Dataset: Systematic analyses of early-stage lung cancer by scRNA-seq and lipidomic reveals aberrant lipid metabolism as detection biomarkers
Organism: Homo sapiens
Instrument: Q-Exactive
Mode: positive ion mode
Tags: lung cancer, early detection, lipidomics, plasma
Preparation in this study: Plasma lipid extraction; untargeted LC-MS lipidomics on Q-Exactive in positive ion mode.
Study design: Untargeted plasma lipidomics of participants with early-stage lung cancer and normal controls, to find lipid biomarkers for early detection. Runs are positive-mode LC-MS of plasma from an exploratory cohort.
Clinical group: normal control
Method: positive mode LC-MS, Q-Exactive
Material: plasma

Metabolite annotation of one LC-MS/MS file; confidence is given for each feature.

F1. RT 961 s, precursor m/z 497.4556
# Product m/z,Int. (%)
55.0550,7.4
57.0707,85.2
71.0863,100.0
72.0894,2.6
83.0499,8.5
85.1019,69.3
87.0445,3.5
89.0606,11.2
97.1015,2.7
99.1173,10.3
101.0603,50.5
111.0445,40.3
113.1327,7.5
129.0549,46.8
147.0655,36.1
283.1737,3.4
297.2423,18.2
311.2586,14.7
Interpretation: Composition C31H61O4+; not identified further. Class: Fatty Acyls.
Fragment ions: 311.2586: C19H35O3+ (C12H26O lost) | 297.2423: C18H33O3+ | 147.0655: C6H11O4+ | 129.0549: C6H9O3+ | 113.1327: C8H17+ | 111.0445: C6H7O2+ | 101.0603: C5H9O2+ | 99.1173: C7H15+ | 85.1019: C6H13+ | 83.0499: C5H7O+ | 71.0863: C5H11+ | 57.0707: C4H9+ | 55.0550: C4H7+

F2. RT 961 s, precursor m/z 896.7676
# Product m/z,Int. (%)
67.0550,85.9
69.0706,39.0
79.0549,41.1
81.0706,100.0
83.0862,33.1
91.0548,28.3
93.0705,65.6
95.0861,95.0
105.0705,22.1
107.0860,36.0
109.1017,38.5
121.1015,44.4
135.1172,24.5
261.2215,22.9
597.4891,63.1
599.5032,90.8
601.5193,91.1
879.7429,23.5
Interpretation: [M+NH4]+ of TG 54:6, C57H98O6 (rule-based lipid annotation).
Fragment ions: 879.7429: C57H99O6+ (NH3 lost) | 601.5193: C39H69O4+ | 599.5032: C39H67O4+ | 597.4891: C39H65O4+ | 261.2215: C18H29O+ | 135.1172: C10H15+ | 121.1015: C9H13+ | 109.1017: C8H13+ | 107.0860: C8H11+ | 105.0705: C8H9+ | 95.0861: C7H11+ | 93.0705: C7H9+ | 91.0548: C7H7+ | 83.0862: C6H11+ | 81.0706: C6H9+ | 79.0549: C6H7+ | 69.0706: C5H9+ | 67.0550: C5H7+

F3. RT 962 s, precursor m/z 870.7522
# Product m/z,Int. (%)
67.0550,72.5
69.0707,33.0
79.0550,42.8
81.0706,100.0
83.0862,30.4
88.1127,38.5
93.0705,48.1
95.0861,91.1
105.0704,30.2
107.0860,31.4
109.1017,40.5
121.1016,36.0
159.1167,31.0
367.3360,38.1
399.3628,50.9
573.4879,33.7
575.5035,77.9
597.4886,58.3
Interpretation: Composition C55H100NO6+; not identified further.
Fragment ions: 597.4886: C39H65O4+ | 575.5035: C37H67O4+ | 573.4879: C37H65O4+ | 399.3628: C28H47O+ | 367.3360: C27H43+ | 159.1167: C12H15+ | 121.1016: C9H13+ | 109.1017: C8H13+ | 107.0860: C8H11+ | 105.0704: C8H9+ | 95.0861: C7H11+ | 93.0705: C7H9+ | 83.0862: C6H11+ | 81.0706: C6H9+ | 79.0550: C6H7+ | 69.0707: C5H9+ | 67.0550: C5H7+

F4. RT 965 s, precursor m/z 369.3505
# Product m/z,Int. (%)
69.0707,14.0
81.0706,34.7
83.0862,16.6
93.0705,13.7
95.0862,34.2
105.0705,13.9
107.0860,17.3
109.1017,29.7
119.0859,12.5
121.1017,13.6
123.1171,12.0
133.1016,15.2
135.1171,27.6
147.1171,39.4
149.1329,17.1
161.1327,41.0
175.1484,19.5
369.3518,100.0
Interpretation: Composition C27H45+; not identified further.
Fragment ions: 369.3518: precursor | 175.1484: C13H19+ (C14H26 lost) | 161.1327: C12H17+ | 149.1329: C11H17+ | 147.1171: C11H15+ | 135.1171: C10H15+ | 133.1016: C10H13+ | 123.1171: C9H15+ | 121.1017: C9H13+ | 119.0859: C9H11+ | 109.1017: C8H13+ | 107.0860: C8H11+ | 105.0705: C8H9+ | 95.0862: C7H11+ | 93.0705: C7H9+ | 83.0862: C6H11+ | 81.0706: C6H9+ | 69.0707: C5H9+

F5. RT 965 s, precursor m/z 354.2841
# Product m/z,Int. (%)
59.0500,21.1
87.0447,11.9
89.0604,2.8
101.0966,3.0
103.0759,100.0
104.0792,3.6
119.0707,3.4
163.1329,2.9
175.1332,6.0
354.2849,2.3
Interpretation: C17H40NO6+; most likely C17H36O6 as [M+NH4]+. No structure assigned.
Fragment ions: 354.2849: precursor | 175.1332: C9H19O3+ (C8H21NO3 lost) | 103.0759: C5H11O2+ | 87.0447: C4H7O2+ | 59.0500: C3H7O+
Candidates for C17H36O6 [M+NH4]+, with the chance of each: CCCCOCCOCCOCOCCOCCOCCCC 0.42 | not listed 0.58

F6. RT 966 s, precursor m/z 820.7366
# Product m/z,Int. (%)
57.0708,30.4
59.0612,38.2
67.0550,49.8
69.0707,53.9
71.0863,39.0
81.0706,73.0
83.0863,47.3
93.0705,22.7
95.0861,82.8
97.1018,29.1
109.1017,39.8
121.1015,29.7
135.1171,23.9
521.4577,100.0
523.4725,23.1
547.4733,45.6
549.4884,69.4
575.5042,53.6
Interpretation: Level 3: TG 48:2 | C51H94O6 | [M+NH4]+. Only the total of carbons and double bonds is known.
Fragment ions: 575.5042: C37H67O4+ | 549.4884: C35H65O4+ | 547.4733: C35H63O4+ | 523.4725: C33H63O4+ | 521.4577: C33H61O4+ | 135.1171: C10H15+ | 121.1015: C9H13+ | 109.1017: C8H13+ | 97.1018: C7H13+ | 95.0861: C7H11+ | 93.0705: C7H9+ | 83.0863: C6H11+ | 81.0706: C6H9+ | 71.0863: C5H11+ | 69.0707: C5H9+ | 67.0550: C5H7+ | 57.0708: C4H9+

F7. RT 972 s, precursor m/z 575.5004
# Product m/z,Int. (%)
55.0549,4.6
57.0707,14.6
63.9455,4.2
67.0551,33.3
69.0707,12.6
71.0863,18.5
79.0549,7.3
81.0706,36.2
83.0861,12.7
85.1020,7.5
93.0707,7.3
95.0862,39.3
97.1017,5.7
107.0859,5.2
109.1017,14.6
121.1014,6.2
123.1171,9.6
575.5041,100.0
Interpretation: Composition C37H67O4+; not identified further.
Fragment ions: 575.5041: precursor | 123.1171: C9H15+ | 121.1014: C9H13+ | 109.1017: C8H13+ | 107.0859: C8H11+ | 97.1017: C7H13+ | 95.0862: C7H11+ | 93.0707: C7H9+ | 85.1020: C6H13+ | 83.0861: C6H11+ | 81.0706: C6H9+ | 79.0549: C6H7+ | 71.0863: C5H11+ | 69.0707: C5H9+ | 67.0551: C5H7+ | 57.0707: C4H9+ | 55.0549: C4H7+

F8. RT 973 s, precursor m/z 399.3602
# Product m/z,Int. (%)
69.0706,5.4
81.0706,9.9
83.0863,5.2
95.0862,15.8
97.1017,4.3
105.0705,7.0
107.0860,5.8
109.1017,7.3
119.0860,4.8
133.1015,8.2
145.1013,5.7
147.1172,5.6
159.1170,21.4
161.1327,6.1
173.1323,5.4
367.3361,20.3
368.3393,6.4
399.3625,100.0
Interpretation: Composition C28H47O+; not identified further. Class: Steroids and steroid derivatives.
Fragment ions: 399.3625: precursor | 367.3361: C27H43+ (CH4O lost) | 173.1323: C13H17+ | 161.1327: C12H17+ | 159.1170: C12H15+ | 147.1172: C11H15+ | 145.1013: C11H13+ | 133.1015: C10H13+ | 119.0860: C9H11+ | 109.1017: C8H13+ | 107.0860: C8H11+ | 105.0705: C8H9+ | 97.1017: C7H13+ | 95.0862: C7H11+ | 83.0863: C6H11+ | 81.0706: C6H9+ | 69.0706: C5H9+

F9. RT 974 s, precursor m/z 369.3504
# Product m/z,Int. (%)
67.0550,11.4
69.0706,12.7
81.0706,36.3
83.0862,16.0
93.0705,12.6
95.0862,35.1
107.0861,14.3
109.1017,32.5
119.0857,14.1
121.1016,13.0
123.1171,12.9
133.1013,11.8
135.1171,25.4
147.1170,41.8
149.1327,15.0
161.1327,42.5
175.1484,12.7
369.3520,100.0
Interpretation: Composition C27H45+; not identified further. Class: Steroids and steroid derivatives.
Fragment ions: 369.3520: precursor | 175.1484: C13H19+ (C14H26 lost) | 161.1327: C12H17+ | 149.1327: C11H17+ | 147.1170: C11H15+ | 135.1171: C10H15+ | 133.1013: C10H13+ | 123.1171: C9H15+ | 121.1016: C9H13+ | 119.0857: C9H11+ | 109.1017: C8H13+ | 107.0861: C8H11+ | 95.0862: C7H11+ | 93.0705: C7H9+ | 83.0862: C6H11+ | 81.0706: C6H9+ | 69.0706: C5H9+ | 67.0550: C5H7+

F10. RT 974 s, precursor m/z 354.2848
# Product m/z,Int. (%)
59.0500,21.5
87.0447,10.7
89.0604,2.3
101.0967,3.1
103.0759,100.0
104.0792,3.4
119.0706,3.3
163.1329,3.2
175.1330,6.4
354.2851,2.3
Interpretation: C17H40NO6+; most likely C17H36O6 as [M+NH4]+. No structure assigned.
Fragment ions: 354.2851: precursor | 175.1330: C9H19O3+ (C8H21NO3 lost) | 103.0759: C5H11O2+ | 87.0447: C4H7O2+ | 59.0500: C3H7O+
Candidates for C17H36O6 [M+NH4]+, with the chance of each: CCCCOCCOCCOCOCCOCCOCCCC 0.42 | not listed 0.58

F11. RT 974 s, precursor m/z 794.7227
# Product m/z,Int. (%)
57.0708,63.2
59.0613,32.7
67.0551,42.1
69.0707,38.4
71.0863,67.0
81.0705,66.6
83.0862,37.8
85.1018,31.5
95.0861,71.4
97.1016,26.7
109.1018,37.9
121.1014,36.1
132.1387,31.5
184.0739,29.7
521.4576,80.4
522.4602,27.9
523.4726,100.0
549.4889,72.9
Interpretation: Composition C49H96NO6+; not identified further.
Fragment ions: 549.4889: C35H65O4+ | 523.4726: C33H63O4+ | 521.4576: C33H61O4+ | 121.1014: C9H13+ | 109.1018: C8H13+ | 97.1016: C7H13+ | 95.0861: C7H11+ | 85.1018: C6H13+ | 83.0862: C6H11+ | 81.0705: C6H9+ | 71.0863: C5H11+ | 69.0707: C5H9+ | 67.0551: C5H7+ | 57.0708: C4H9+

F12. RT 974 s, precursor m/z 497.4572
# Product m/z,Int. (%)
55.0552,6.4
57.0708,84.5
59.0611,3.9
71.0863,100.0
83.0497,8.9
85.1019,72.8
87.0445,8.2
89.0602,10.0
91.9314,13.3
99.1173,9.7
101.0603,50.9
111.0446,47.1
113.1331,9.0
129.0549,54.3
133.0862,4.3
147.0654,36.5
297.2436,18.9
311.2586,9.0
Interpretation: Composition C31H61O4+; not identified further.
Fragment ions: 311.2586: C19H35O3+ (C12H26O lost) | 297.2436: C18H33O3+ | 147.0654: C6H11O4+ | 129.0549: C6H9O3+ | 113.1331: C8H17+ | 111.0446: C6H7O2+ | 101.0603: C5H9O2+ | 99.1173: C7H15+ | 87.0445: C4H7O2+ | 85.1019: C6H13+ | 83.0497: C5H7O+ | 71.0863: C5H11+ | 57.0708: C4H9+ | 55.0552: C4H7+

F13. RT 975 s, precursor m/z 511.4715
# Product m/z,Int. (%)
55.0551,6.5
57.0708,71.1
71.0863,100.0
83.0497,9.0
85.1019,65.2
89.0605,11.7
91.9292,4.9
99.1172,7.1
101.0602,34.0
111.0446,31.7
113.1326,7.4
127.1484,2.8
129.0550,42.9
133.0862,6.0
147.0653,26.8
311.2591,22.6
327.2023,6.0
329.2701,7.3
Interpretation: Composition C32H63O4+; not identified further.
Fragment ions: 329.2701: C19H37O4+ (C13H26 lost) | 311.2591: C19H35O3+ | 147.0653: C6H11O4+ | 129.0550: C6H9O3+ | 113.1326: C8H17+ | 111.0446: C6H7O2+ | 101.0602: C5H9O2+ | 99.1172: C7H15+ | 85.1019: C6H13+ | 83.0497: C5H7O+ | 71.0863: C5H11+ | 57.0708: C4H9+ | 55.0551: C4H7+

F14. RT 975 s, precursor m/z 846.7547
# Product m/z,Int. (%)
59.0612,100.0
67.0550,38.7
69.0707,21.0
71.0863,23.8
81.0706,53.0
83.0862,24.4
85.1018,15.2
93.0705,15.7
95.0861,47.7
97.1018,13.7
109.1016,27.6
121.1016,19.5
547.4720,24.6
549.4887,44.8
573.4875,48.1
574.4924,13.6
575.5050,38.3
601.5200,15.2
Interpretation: Lipid: TG 50:3 (C53H96O6, [M+NH4]+).
Fragment ions: 601.5200: C39H69O4+ | 575.5050: C37H67O4+ | 573.4875: C37H65O4+ | 549.4887: C35H65O4+ | 547.4720: C35H63O4+ | 121.1016: C9H13+ | 109.1016: C8H13+ | 97.1018: C7H13+ | 95.0861: C7H11+ | 93.0705: C7H9+ | 85.1018: C6H13+ | 83.0862: C6H11+ | 81.0706: C6H9+ | 71.0863: C5H11+ | 69.0707: C5H9+ | 67.0550: C5H7+

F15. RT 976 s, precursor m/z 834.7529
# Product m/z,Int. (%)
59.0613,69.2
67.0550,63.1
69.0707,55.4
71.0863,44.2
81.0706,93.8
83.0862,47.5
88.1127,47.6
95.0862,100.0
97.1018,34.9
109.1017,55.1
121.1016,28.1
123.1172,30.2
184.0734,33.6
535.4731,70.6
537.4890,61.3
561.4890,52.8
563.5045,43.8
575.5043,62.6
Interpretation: Precursor ion composition C52H100NO6+; no structure assigned.
Fragment ions: 575.5043: C37H67O4+ | 563.5045: C36H67O4+ | 561.4890: C36H65O4+ | 537.4890: C34H65O4+ | 535.4731: C34H63O4+ | 123.1172: C9H15+ | 121.1016: C9H13+ | 109.1017: C8H13+ | 97.1018: C7H13+ | 95.0862: C7H11+ | 88.1127: C5H14N+ | 83.0862: C6H11+ | 81.0706: C6H9+ | 71.0863: C5H11+ | 69.0707: C5H9+ | 67.0550: C5H7+

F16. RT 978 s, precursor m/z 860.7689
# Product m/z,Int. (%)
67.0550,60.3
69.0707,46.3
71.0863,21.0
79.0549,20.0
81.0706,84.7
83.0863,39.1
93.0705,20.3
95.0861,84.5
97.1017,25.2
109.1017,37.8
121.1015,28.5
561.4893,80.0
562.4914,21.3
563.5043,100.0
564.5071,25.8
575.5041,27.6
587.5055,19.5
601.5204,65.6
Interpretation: [M+NH4]+ of TG 51:3, C54H98O6 (rule-based lipid annotation). Sum composition; the individual chains are not resolved.
Fragment ions: 601.5204: C39H69O4+ | 587.5055: C38H67O4+ | 575.5041: C37H67O4+ | 563.5043: C36H67O4+ | 561.4893: C36H65O4+ | 121.1015: C9H13+ | 109.1017: C8H13+ | 97.1017: C7H13+ | 95.0861: C7H11+ | 93.0705: C7H9+ | 83.0863: C6H11+ | 81.0706: C6H9+ | 79.0549: C6H7+ | 71.0863: C5H11+ | 69.0707: C5H9+ | 67.0550: C5H7+

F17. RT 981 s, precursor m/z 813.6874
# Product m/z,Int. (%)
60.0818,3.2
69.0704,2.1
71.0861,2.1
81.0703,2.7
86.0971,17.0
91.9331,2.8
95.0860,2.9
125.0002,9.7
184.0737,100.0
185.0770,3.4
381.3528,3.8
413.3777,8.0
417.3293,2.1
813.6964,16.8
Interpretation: Lipid: SM 42:2;O2 (C47H93N2O6P, [M+H]+). Sum composition; the individual chains are not resolved.
Fragment ions: 813.6964: precursor | 125.0002: C2H6O4P+ | 86.0971: C5H12N+

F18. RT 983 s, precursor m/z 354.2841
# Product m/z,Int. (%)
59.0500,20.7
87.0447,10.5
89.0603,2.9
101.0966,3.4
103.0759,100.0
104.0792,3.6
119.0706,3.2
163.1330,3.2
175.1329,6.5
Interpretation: C17H40NO6+; most likely C17H36O6 as [M+NH4]+. No structure assigned. Class: Organooxygen compounds.
Fragment ions: 175.1329: C9H19O3+ (C8H21NO3 lost) | 103.0759: C5H11O2+ | 87.0447: C4H7O2+ | 59.0500: C3H7O+
Candidates for C17H36O6 [M+NH4]+, with the chance of each: CCCCOCCOCCOCOCCOCCOCCCC 0.42 | not listed 0.58

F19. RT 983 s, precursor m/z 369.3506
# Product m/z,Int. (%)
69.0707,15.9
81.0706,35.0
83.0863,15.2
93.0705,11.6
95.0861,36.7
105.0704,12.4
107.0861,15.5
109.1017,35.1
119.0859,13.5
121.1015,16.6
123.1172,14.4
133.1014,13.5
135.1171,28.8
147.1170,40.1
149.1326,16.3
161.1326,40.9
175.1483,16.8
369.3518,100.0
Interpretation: Composition C27H45+; not identified further. Class: Steroids and steroid derivatives.
Fragment ions: 369.3518: precursor | 175.1483: C13H19+ (C14H26 lost) | 161.1326: C12H17+ | 149.1326: C11H17+ | 147.1170: C11H15+ | 135.1171: C10H15+ | 133.1014: C10H13+ | 123.1172: C9H15+ | 121.1015: C9H13+ | 119.0859: C9H11+ | 109.1017: C8H13+ | 107.0861: C8H11+ | 105.0704: C8H9+ | 95.0861: C7H11+ | 93.0705: C7H9+ | 83.0863: C6H11+ | 81.0706: C6H9+ | 69.0707: C5H9+

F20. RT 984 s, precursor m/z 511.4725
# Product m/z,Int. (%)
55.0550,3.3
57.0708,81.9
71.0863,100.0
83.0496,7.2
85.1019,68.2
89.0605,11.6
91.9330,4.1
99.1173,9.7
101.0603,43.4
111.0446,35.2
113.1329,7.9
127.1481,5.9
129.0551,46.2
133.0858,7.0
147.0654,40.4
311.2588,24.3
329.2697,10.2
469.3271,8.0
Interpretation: Composition C32H63O4+; not identified further.
Fragment ions: 329.2697: C19H37O4+ (C13H26 lost) | 311.2588: C19H35O3+ | 147.0654: C6H11O4+ | 129.0551: C6H9O3+ | 127.1481: C9H19+ | 113.1329: C8H17+ | 111.0446: C6H7O2+ | 101.0603: C5H9O2+ | 99.1173: C7H15+ | 85.1019: C6H13+ | 83.0496: C5H7O+ | 71.0863: C5H11+ | 57.0708: C4H9+

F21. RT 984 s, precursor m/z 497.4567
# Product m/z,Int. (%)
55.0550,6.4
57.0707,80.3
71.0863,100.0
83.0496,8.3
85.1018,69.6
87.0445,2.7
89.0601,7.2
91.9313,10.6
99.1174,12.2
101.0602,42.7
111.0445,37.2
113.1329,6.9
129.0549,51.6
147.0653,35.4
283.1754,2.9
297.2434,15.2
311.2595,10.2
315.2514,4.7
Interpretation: Composition C31H61O4+; not identified further.
Fragment ions: 311.2595: C19H35O3+ (C12H26O lost) | 297.2434: C18H33O3+ | 147.0653: C6H11O4+ | 129.0549: C6H9O3+ | 113.1329: C8H17+ | 111.0445: C6H7O2+ | 101.0602: C5H9O2+ | 99.1174: C7H15+ | 85.1018: C6H13+ | 83.0496: C5H7O+ | 71.0863: C5H11+ | 57.0707: C4H9+ | 55.0550: C4H7+

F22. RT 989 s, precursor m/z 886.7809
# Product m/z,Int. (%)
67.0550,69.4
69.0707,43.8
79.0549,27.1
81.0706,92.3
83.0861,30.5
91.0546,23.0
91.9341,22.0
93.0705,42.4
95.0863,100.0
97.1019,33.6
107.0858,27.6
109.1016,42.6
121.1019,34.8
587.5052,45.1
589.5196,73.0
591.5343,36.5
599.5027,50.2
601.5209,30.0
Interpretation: [M+NH4]+ of TG 53:4, C56H100O6 (rule-based lipid annotation). Sum composition; the individual chains are not resolved.
Fragment ions: 601.5209: C39H69O4+ | 599.5027: C39H67O4+ | 591.5343: C38H71O4+ | 589.5196: C38H69O4+ | 587.5052: C38H67O4+ | 121.1019: C9H13+ | 109.1016: C8H13+ | 107.0858: C8H11+ | 97.1019: C7H13+ | 95.0863: C7H11+ | 93.0705: C7H9+ | 91.0546: C7H7+ | 83.0861: C6H11+ | 81.0706: C6H9+ | 79.0549: C6H7+ | 69.0707: C5H9+ | 67.0550: C5H7+

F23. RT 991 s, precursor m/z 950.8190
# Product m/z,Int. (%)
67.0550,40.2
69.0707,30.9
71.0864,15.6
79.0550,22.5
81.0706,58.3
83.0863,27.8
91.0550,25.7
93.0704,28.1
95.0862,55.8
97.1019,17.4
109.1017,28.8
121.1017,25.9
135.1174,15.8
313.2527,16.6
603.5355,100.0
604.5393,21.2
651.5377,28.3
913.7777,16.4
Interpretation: Composition C61H108NO6+; not identified further. Class: Glycerolipids.
Fragment ions: 651.5377: C43H71O4+ | 603.5355: C39H71O4+ | 313.2527: C22H33O+ | 135.1174: C10H15+ | 121.1017: C9H13+ | 109.1017: C8H13+ | 97.1019: C7H13+ | 95.0862: C7H11+ | 93.0704: C7H9+ | 91.0550: C7H7+ | 83.0863: C6H11+ | 81.0706: C6H9+ | 79.0550: C6H7+ | 71.0864: C5H11+ | 69.0707: C5H9+ | 67.0550: C5H7+

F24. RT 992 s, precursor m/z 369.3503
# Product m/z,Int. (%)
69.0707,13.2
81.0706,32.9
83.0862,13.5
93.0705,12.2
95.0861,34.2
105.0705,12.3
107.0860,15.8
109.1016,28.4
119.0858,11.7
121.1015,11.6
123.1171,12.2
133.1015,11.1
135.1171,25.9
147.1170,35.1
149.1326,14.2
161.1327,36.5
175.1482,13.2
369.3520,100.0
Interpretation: Composition C27H45+; not identified further. Possibly formed in the source.
Fragment ions: 369.3520: precursor | 175.1482: C13H19+ (C14H26 lost) | 161.1327: C12H17+ | 149.1326: C11H17+ | 147.1170: C11H15+ | 135.1171: C10H15+ | 133.1015: C10H13+ | 123.1171: C9H15+ | 121.1015: C9H13+ | 119.0858: C9H11+ | 109.1016: C8H13+ | 107.0860: C8H11+ | 105.0705: C8H9+ | 95.0861: C7H11+ | 93.0705: C7H9+ | 83.0862: C6H11+ | 81.0706: C6H9+ | 69.0707: C5H9+

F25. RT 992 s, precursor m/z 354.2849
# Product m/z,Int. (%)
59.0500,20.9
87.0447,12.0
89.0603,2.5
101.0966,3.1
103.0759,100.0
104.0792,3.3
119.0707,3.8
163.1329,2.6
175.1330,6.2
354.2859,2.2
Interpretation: C17H40NO6+; most likely C17H36O6 as [M+NH4]+. No structure assigned.
Fragment ions: 354.2859: precursor | 175.1330: C9H19O3+ (C8H21NO3 lost) | 103.0759: C5H11O2+ | 87.0447: C4H7O2+ | 59.0500: C3H7O+
Candidates for C17H36O6 [M+NH4]+, with the chance of each: CCCCOCCOCCOCOCCOCCOCCCC 0.42 | not listed 0.58

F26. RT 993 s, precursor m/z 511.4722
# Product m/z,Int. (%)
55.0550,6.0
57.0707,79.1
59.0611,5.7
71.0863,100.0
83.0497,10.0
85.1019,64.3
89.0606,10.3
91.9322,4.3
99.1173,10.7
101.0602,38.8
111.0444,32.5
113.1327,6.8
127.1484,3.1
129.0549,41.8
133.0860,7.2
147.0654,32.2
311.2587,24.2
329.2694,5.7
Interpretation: Composition C32H63O4+; not identified further.
Fragment ions: 329.2694: C19H37O4+ (C13H26 lost) | 311.2587: C19H35O3+ | 147.0654: C6H11O4+ | 129.0549: C6H9O3+ | 113.1327: C8H17+ | 111.0444: C6H7O2+ | 101.0602: C5H9O2+ | 99.1173: C7H15+ | 85.1019: C6H13+ | 83.0497: C5H7O+ | 71.0863: C5H11+ | 57.0707: C4H9+ | 55.0550: C4H7+

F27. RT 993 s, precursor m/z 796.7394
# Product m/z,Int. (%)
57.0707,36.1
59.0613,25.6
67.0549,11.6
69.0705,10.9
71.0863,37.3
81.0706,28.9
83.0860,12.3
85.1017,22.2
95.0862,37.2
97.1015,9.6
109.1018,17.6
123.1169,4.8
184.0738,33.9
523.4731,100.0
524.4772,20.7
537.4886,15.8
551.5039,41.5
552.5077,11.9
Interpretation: triacylglycerol; TG 46:0; C49H94O6; [M+NH4]+. Sum composition; the individual chains are not resolved.
Fragment ions: 551.5039: C35H67O4+ | 537.4886: C34H65O4+ | 523.4731: C33H63O4+ | 123.1169: C9H15+ | 109.1018: C8H13+ | 97.1015: C7H13+ | 95.0862: C7H11+ | 85.1017: C6H13+ | 83.0860: C6H11+ | 81.0706: C6H9+ | 71.0863: C5H11+ | 69.0705: C5H9+ | 67.0549: C5H7+ | 57.0707: C4H9+

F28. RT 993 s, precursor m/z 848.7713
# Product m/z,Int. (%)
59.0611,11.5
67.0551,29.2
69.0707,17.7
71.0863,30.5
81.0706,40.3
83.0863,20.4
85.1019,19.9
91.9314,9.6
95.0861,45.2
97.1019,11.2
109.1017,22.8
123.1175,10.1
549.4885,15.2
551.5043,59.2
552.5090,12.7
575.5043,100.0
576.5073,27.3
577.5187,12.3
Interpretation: [M+NH4]+ of TG 50:2, C53H98O6 (rule-based lipid annotation).
Fragment ions: 577.5187: C37H69O4+ | 575.5043: C37H67O4+ | 551.5043: C35H67O4+ | 549.4885: C35H65O4+ | 123.1175: C9H15+ | 109.1017: C8H13+ | 97.1019: C7H13+ | 95.0861: C7H11+ | 85.1019: C6H13+ | 83.0863: C6H11+ | 81.0706: C6H9+ | 71.0863: C5H11+ | 69.0707: C5H9+ | 67.0551: C5H7+

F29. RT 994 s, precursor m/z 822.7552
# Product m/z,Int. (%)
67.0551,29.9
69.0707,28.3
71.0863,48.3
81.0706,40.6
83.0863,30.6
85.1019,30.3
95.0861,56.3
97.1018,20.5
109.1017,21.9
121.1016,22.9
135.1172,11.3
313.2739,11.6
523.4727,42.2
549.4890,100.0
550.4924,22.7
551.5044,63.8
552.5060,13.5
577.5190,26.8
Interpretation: triacylglycerol; TG 48:1; C51H96O6; [M+NH4]+. Only the total of carbons and double bonds is known.
Fragment ions: 577.5190: C37H69O4+ | 551.5044: C35H67O4+ | 549.4890: C35H65O4+ | 523.4727: C33H63O4+ | 313.2739: C19H37O3+ | 135.1172: C10H15+ | 121.1016: C9H13+ | 109.1017: C8H13+ | 97.1018: C7H13+ | 95.0861: C7H11+ | 85.1019: C6H13+ | 83.0863: C6H11+ | 81.0706: C6H9+ | 71.0863: C5H11+ | 69.0707: C5H9+ | 67.0551: C5H7+
